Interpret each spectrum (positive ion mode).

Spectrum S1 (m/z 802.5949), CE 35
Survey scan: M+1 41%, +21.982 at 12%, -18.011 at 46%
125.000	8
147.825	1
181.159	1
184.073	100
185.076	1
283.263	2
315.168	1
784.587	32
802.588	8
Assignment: Lipid PC 36:2;O (C44H84NO9P, [M+H]+); chains and positions are not fixed. Confidence 0.91. tR 4.5 min.
Peak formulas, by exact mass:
  802.588 = C44H85NO9P+ (precursor)
  184.073 = C5H15NO4P+
  125.000 = C2H6O4P+

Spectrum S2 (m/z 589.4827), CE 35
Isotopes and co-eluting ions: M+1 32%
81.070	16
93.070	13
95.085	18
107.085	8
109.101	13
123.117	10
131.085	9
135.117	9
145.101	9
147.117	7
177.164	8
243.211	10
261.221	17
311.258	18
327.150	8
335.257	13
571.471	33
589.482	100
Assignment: Composition C37H65O5+; not identified further. Confidence 0.95. tR 4.5 min.
Peak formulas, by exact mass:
  589.482 = C37H65O5+ (precursor)
  571.471 = C37H63O4+ (loss of H2O)
  335.257 = C21H35O3+
  311.258 = C19H35O3+
  261.221 = C18H29O+
  243.211 = C18H27+
  177.164 = C13H21+
  147.117 = C11H15+
  145.101 = C11H13+
  135.117 = C10H15+
  131.085 = C10H11+
  123.117 = C9H15+
  109.101 = C8H13+
  107.085 = C8H11+
  95.085 = C7H11+
  93.070 = C7H9+
  81.070 = C6H9+

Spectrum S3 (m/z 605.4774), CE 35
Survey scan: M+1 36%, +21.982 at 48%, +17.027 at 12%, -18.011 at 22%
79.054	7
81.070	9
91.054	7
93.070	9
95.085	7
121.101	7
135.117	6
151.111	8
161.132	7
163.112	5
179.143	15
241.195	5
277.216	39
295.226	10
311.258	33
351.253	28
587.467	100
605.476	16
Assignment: Composition C37H65O6+; not identified further. Confidence 0.97. tR 4.5 min.
Peak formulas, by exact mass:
  605.476 = C37H65O6+ (precursor)
  587.467 = C37H63O5+ (loss of H2O)
  351.253 = C21H35O4+
  311.258 = C19H35O3+
  295.226 = C18H31O3+
  277.216 = C18H29O2+
  241.195 = C18H25+
  179.143 = C12H19O+
  163.112 = C11H15O+
  161.132 = C12H17+
  151.111 = C10H15O+
  135.117 = C10H15+
  121.101 = C9H13+
  95.085 = C7H11+
  93.070 = C7H9+
  91.054 = C7H7+
  81.070 = C6H9+
  79.054 = C6H7+

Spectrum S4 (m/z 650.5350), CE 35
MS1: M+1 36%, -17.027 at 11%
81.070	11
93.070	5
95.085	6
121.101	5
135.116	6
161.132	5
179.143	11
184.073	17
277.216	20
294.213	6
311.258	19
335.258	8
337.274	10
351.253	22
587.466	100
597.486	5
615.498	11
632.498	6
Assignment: Likely formula C39H68O6 ([M+NH4]+, ion C39H72NO6+). Likely class: Glycerolipids. Confidence 0.74. tR 4.6 min.
Peak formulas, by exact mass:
  615.498 = C39H67O5+ (loss of H2O + NH3)
  597.486 = C39H65O4+ (loss of 2 H2O + NH3)
  587.466 = C37H63O5+ (loss of C2H9NO)
  351.253 = C21H35O4+
  337.274 = C21H37O3+
  335.258 = C21H35O3+
  311.258 = C19H35O3+
  277.216 = C18H29O2+
  184.073 = C9H12O4+•
  179.143 = C12H19O+
  161.132 = C12H17+
  135.116 = C10H15+
  121.101 = C9H13+
  95.085 = C7H11+
  93.070 = C7H9+
  81.070 = C6H9+

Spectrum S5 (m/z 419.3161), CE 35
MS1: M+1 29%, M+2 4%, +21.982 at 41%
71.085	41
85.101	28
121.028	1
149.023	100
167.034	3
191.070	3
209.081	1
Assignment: Composition C26H43O4+; not identified further. Confidence 1.00. tR 4.6 min.
Peak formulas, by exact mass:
  149.023 = C8H5O3+
  85.101 = C6H13+
  71.085 = C5H11+

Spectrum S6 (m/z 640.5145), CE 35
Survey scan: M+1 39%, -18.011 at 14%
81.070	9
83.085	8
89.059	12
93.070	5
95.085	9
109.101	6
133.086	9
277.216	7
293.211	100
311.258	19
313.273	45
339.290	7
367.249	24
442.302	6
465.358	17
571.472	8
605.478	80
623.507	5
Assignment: Tentative composition C37H70NO7+. Confidence 0.88. tR 4.6 min.
Peak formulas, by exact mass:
  605.478 = C37H65O6+ (loss of H2O + NH3)
  465.358 = C28H49O5+ (loss of C9H21NO2)
  367.249 = C21H35O5+
  339.290 = C21H39O3+
  313.273 = C19H37O3+
  311.258 = C19H35O3+
  293.211 = C18H29O3+
  277.216 = C18H29O2+
  109.101 = C8H13+
  95.085 = C7H11+
  93.070 = C7H9+
  83.085 = C6H11+
  81.070 = C6H9+

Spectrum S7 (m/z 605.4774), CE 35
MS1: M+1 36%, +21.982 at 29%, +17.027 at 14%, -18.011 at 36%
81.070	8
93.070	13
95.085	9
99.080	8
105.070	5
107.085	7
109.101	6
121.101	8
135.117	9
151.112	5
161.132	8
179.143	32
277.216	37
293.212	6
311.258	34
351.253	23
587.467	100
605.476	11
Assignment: Composition C37H65O6+; not identified further. Confidence 0.97. tR 4.6 min.
Peak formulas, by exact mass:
  605.476 = C37H65O6+ (precursor)
  587.467 = C37H63O5+ (loss of H2O)
  351.253 = C21H35O4+
  311.258 = C19H35O3+
  293.212 = C18H29O3+
  277.216 = C18H29O2+
  179.143 = C12H19O+
  161.132 = C12H17+
  151.112 = C10H15O+
  135.117 = C10H15+
  121.101 = C9H13+
  109.101 = C8H13+
  107.085 = C8H11+
  105.070 = C8H9+
  99.080 = C6H11O+
  95.085 = C7H11+
  93.070 = C7H9+
  81.070 = C6H9+

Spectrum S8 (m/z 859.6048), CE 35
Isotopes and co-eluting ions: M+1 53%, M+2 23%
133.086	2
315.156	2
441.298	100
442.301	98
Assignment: Composition C52H84NaO8+; not identified further. Likely class: Benzene and substituted derivatives. Confidence 0.98. tR 4.6 min.

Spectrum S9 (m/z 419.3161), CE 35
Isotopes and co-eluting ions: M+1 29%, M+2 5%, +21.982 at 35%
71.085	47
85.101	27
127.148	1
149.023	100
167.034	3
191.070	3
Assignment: Composition C26H43O4+; not identified further. Confidence 1.00. tR 4.6 min.
Peak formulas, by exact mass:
  149.023 = C8H5O3+
  85.101 = C6H13+
  71.085 = C5H11+

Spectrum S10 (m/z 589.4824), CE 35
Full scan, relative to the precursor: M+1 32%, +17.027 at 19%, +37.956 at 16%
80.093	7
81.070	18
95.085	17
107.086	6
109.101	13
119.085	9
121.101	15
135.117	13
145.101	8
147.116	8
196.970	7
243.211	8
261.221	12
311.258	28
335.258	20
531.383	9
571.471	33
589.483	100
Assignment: Composition C37H65O5+; not identified further. Confidence 1.00. tR 4.6 min.
Peak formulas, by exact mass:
  589.483 = C37H65O5+ (precursor)
  571.471 = C37H63O4+ (loss of H2O)
  335.258 = C21H35O3+
  311.258 = C19H35O3+
  261.221 = C18H29O+
  243.211 = C18H27+
  147.116 = C11H15+
  145.101 = C11H13+
  135.117 = C10H15+
  121.101 = C9H13+
  119.085 = C9H11+
  109.101 = C8H13+
  107.086 = C8H11+
  95.085 = C7H11+
  81.070 = C6H9+

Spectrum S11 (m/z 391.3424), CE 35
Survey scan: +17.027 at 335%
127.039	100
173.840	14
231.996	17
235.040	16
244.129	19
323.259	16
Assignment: Unknown. tR 4.6 min.

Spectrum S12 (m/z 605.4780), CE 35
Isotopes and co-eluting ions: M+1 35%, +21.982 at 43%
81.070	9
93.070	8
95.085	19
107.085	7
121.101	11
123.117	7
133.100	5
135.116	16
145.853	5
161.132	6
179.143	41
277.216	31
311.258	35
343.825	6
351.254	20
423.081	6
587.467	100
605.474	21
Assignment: Composition C37H65O6+; not identified further. Confidence 0.97. tR 4.6 min.
Peak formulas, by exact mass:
  605.474 = C37H65O6+ (precursor)
  587.467 = C37H63O5+ (loss of H2O)
  311.258 = C19H35O3+
  277.216 = C18H29O2+
  179.143 = C12H19O+
  161.132 = C12H17+
  135.116 = C10H15+
  133.100 = C10H13+
  123.117 = C9H15+
  121.101 = C9H13+
  107.085 = C8H11+
  95.085 = C7H11+
  93.070 = C7H9+
  81.070 = C6H9+

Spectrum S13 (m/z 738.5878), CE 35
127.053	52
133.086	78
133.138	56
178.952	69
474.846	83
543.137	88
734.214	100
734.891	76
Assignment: Not annotated. tR 4.7 min.

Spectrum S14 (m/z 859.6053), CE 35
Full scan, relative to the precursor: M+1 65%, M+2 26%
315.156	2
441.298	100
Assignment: Composition C52H84NaO8+; not identified further. Likely class: Benzene and substituted derivatives. Confidence 0.97. tR 4.7 min.

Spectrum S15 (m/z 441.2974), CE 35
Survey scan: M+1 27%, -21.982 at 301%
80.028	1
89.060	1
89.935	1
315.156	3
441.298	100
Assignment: Composition C26H42NaO4+; not identified further. Possibly formed in the source. Confidence 0.92. tR 4.7 min.
Peak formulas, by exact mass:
  441.298 = C26H42NaO4+ (precursor)
  315.156 = C17H24NaO4+ (loss of C9H18)

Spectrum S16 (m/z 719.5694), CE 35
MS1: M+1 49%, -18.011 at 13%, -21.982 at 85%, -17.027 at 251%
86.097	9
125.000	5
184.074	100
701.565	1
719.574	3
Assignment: Likely formula C39H79N2O7P ([M+H]+, ion C39H80N2O7P+). Confidence 0.91. tR 4.7 min.
Peak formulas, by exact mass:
  719.574 = C39H80N2O7P+ (precursor)
  184.074 = C12H10NO+
  125.000 = C2H6O4P+
  86.097 = C5H12N+

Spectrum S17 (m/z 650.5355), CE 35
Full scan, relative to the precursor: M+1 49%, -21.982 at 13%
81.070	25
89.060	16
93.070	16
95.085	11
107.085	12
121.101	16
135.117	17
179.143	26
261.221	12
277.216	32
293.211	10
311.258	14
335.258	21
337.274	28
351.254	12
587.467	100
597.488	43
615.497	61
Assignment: Likely formula C39H68O6 ([M+NH4]+, ion C39H72NO6+). Confidence 0.73. tR 4.7 min.
Peak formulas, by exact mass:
  615.497 = C39H67O5+ (loss of H2O + NH3)
  597.488 = C39H65O4+ (loss of 2 H2O + NH3)
  587.467 = C37H63O5+ (loss of C2H9NO)
  351.254 = C21H35O4+
  337.274 = C21H37O3+
  335.258 = C21H35O3+
  311.258 = C19H35O3+
  293.211 = C18H29O3+
  277.216 = C18H29O2+
  261.221 = C18H29O+
  179.143 = C12H19O+
  135.117 = C10H15+
  121.101 = C9H13+
  107.085 = C8H11+
  95.085 = C7H11+
  93.070 = C7H9+
  81.070 = C6H9+

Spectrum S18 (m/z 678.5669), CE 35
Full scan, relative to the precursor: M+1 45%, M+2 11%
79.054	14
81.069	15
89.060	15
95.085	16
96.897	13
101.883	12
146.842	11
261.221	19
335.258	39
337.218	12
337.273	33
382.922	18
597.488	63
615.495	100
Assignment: Likely formula C41H72O6 ([M+NH4]+, ion C41H76NO6+). Likely class: Glycerolipids. Confidence 0.94. tR 4.7 min.
Peak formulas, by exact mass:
  615.495 = C39H67O5+ (loss of C2H9NO)
  597.488 = C39H65O4+ (loss of C2H11NO2)
  337.273 = C21H37O3+
  335.258 = C21H35O3+
  261.221 = C18H29O+
  95.085 = C7H11+
  81.069 = C6H9+
  79.054 = C6H7+

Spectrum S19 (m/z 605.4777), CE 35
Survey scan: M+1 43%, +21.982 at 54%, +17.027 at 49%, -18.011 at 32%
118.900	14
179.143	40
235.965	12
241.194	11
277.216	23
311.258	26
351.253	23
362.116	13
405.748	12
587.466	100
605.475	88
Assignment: Composition C37H65O6+; not identified further. Confidence 0.97. tR 4.7 min.
Peak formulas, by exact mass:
  605.475 = C37H65O6+ (precursor)
  587.466 = C37H63O5+ (loss of H2O)
  351.253 = C21H35O4+
  311.258 = C19H35O3+
  277.216 = C18H29O2+
  241.194 = C18H25+
  179.143 = C12H19O+

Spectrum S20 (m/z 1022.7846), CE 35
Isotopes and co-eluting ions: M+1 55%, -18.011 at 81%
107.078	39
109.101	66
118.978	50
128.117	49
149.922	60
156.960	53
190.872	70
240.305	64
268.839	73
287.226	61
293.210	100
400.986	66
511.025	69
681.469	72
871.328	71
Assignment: Unknown. tR 4.7 min.

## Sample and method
Sample origin: Homo sapiens
Mass spectrometer: Obitrap ID-X Tribrid
Decomposition stage: Fresh
Clinical group: deceased body donor
Time: 2-10 days (fresh, pre-placement)
Method: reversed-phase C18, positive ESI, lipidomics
Material: tibial bone
Project: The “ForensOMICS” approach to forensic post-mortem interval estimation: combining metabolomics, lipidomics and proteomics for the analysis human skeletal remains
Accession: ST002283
